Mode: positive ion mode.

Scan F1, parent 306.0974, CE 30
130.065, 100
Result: Ion formula C15H16NO6+; adduct and structure open. Another ion of the same compound would help confirm this. Estimated probability 0.95. Retention time: 100 s.
Fragment ions: m/z 130.065 C9H8N+

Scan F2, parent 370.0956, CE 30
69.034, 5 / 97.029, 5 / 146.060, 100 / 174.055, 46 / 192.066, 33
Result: Likely formula C16H19NO7S ([M+H]+, ion C16H20NO7S+). Estimated probability 0.96. Retention time: 102 s.
Fragment ions: m/z 192.066 C10H10NO3+; m/z 174.055 C10H8NO2+; m/z 146.060 C9H8NO+; m/z 97.029 C5H5O2+; m/z 69.034 C4H5O+

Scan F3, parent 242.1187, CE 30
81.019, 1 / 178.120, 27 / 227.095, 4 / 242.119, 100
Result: Ion formula C10H21NNaO2S+; adduct and structure open. Another ion of the same compound would help confirm this. Estimated probability 0.92. Retention time: 95 s.
Fragment ions: m/z 242.119 C10H21NNaO2S+ precursor; m/z 178.120 C9H17NNaO+ (loss of CH4OS)

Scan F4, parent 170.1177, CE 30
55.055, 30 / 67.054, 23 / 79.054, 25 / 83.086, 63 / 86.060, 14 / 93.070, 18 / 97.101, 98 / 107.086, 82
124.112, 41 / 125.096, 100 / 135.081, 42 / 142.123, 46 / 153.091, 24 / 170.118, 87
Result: Ion formula C9H16NO2+; adduct and structure open. Estimated probability 1.00. Retention time: 99 s.
Fragment ions: m/z 170.118 C9H16NO2+ precursor; m/z 153.091 C9H13O2+ (loss of NH3); m/z 142.123 C8H16NO+ (loss of CO); m/z 135.081 C9H11O+ (loss of H2O + NH3); m/z 125.096 C8H13O+ (loss of CH3NO); m/z 124.112 C8H14N+ (loss of CH2O2); m/z 107.086 C8H11+ (loss of CH5NO2); m/z 97.101 C7H13+ (loss of C2H3NO2); m/z 93.070 C7H9+ (loss of C2H7NO2); m/z 86.060 C4H8NO+ (loss of C5H8O); m/z 83.086 C6H11+ (loss of C3H5NO2); m/z 79.054 C6H7+ (loss of C3H9NO2); m/z 67.054 C5H7+; m/z 55.055 C4H7+

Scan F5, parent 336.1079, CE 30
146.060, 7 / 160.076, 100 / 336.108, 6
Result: Ion formula C16H18NO7+; adduct and structure open. Estimated probability 0.98. Retention time: 101 s.
Fragment ions: m/z 336.108 C16H18NO7+ precursor; m/z 160.076 C10H10NO+; m/z 146.060 C9H8NO+

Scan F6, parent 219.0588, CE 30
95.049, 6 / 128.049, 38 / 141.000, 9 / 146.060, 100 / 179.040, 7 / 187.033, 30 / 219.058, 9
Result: Likely formula C11H10N2OS ([M+H]+, ion C11H11N2OS+). Estimated probability 0.98. Retention time: 98 s.
Fragment ions: m/z 219.058 C11H11N2OS+ precursor; m/z 187.033 C10H7N2S+ (loss of CH4O); m/z 146.060 C9H8NO+ (loss of C2H3NS); m/z 128.049 C9H6N+ (loss of C2H5NOS); m/z 95.049 C6H7O+
Structure candidates for C11H10N2OS [M+H]+, most likely first: 0.10 3-(Isothiocyanatomethyl)-1-methoxy-1H-indole, COn1cc(CN=C=S)c2ccccc21; 0.08 CONC(=S)c1ccc2ccccc2n1 (in silico); 0.05 3-[isothiocyanato(methoxy)methyl]-1H-indole, COC(N=C=S)c1c[nH]c2ccccc12; 0.77 none of these

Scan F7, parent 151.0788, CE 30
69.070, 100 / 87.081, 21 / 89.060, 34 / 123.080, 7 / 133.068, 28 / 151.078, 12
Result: Likely formula C6H14O2S ([M+H]+, ion C6H15O2S+). Estimated probability 0.99. Retention time: 102 s.
Fragment ions: m/z 151.078 C6H15O2S+ precursor; m/z 133.068 C6H13OS+ (loss of H2O); m/z 89.060 C4H9O2+ (loss of C2H6S); m/z 87.081 C5H11O+ (loss of CH4OS); m/z 69.070 C5H9+ (loss of CH6O2S)
Structure candidates for C6H14O2S [M+H]+, most likely first: 0.19 5-methylsulfinylpentan-1-ol, CS(=O)CCCCCO; 0.07 2-methyl-4-methylsulfinylbutan-2-ol, CS(=O)CCC(C)(C)O; 0.03 CC(O)CCC[S+](C)[O-] (in silico); 0.03 CCCC(O)C[S+](C)[O-] (in silico); 0.68 none of these

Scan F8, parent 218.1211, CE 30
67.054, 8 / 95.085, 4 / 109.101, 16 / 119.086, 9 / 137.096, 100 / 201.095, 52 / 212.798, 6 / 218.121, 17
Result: Ion formula C10H20NO2S+; adduct and structure open. Estimated probability 0.96. Retention time: 97 s.
Fragment ions: m/z 218.121 C10H20NO2S+ precursor; m/z 201.095 C10H17O2S+ (loss of NH3); m/z 137.096 C9H13O+ (loss of CH7NOS); m/z 119.086 C9H11+ (loss of CH9NO2S); m/z 109.101 C8H13+; m/z 95.085 C7H11+; m/z 67.054 C5H7+

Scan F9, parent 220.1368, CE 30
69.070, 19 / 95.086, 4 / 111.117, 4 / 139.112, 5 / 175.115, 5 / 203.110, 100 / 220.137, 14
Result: Ion formula C10H22NO2S+; adduct and structure open. Estimated probability 0.94. Retention time: 96 s.
Fragment ions: m/z 220.137 C10H22NO2S+ precursor; m/z 203.110 C10H19O2S+ (loss of NH3); m/z 175.115 C9H19OS+ (loss of CH3NO); m/z 139.112 C9H15O+ (loss of CH7NOS); m/z 111.117 C8H15+; m/z 95.086 C7H11+; m/z 69.070 C5H9+

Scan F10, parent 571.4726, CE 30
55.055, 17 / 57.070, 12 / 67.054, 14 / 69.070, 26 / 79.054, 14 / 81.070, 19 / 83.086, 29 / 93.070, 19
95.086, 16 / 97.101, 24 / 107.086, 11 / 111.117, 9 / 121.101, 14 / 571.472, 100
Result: Ion formula C37H63O4+; adduct and structure open. Class: Glycerolipids. Estimated probability 0.99. Retention time: 96 s.
Fragment ions: m/z 571.472 C37H63O4+ precursor; m/z 121.101 C9H13+; m/z 111.117 C8H15+; m/z 107.086 C8H11+; m/z 97.101 C7H13+; m/z 95.086 C7H11+; m/z 93.070 C7H9+; m/z 83.086 C6H11+; m/z 81.070 C6H9+; m/z 79.054 C6H7+; m/z 69.070 C5H9+; m/z 67.054 C5H7+; m/z 57.070 C4H9+; m/z 55.055 C4H7+

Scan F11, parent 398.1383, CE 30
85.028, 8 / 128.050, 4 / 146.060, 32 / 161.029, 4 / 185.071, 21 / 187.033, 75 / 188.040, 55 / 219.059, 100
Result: Likely formula C17H20N2O6S ([M+NH4]+, ion C17H24N3O6S+). Estimated probability 0.81. Retention time: 100 s.
Fragment ions: m/z 219.059 C11H11N2OS+; m/z 188.040 C10H8N2S+•; m/z 187.033 C10H7N2S+; m/z 185.071 C11H9N2O+; m/z 146.060 C9H8NO+; m/z 128.050 C9H6N+; m/z 85.028 C4H5O2+

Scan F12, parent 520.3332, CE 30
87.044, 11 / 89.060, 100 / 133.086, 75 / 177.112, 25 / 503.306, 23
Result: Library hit: undecaethylene glycol; C22H46O12; [M+NH4]+; OCCOCCOCCOCCOCCOCCOCCOCCOCCOCCOCCO. Retention time: 97 s.
Fragment ions: m/z 503.306 C22H47O12+ (loss of NH3); m/z 177.112 C8H17O4+ (*CCOCCOCCOCCO); m/z 133.086 C6H13O3+ (*CCOCCOCCO); m/z 89.060 C4H9O2+ (*CCOCCO); m/z 87.044 C4H7O2+

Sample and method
Sample origin: Arabidopsis thaliana
MS platform: Thermo Q Exactive HF hybrid Orbitrap
Sample: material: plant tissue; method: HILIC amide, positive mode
Dataset: Arabidopsis Nit1 knockout metabolomics
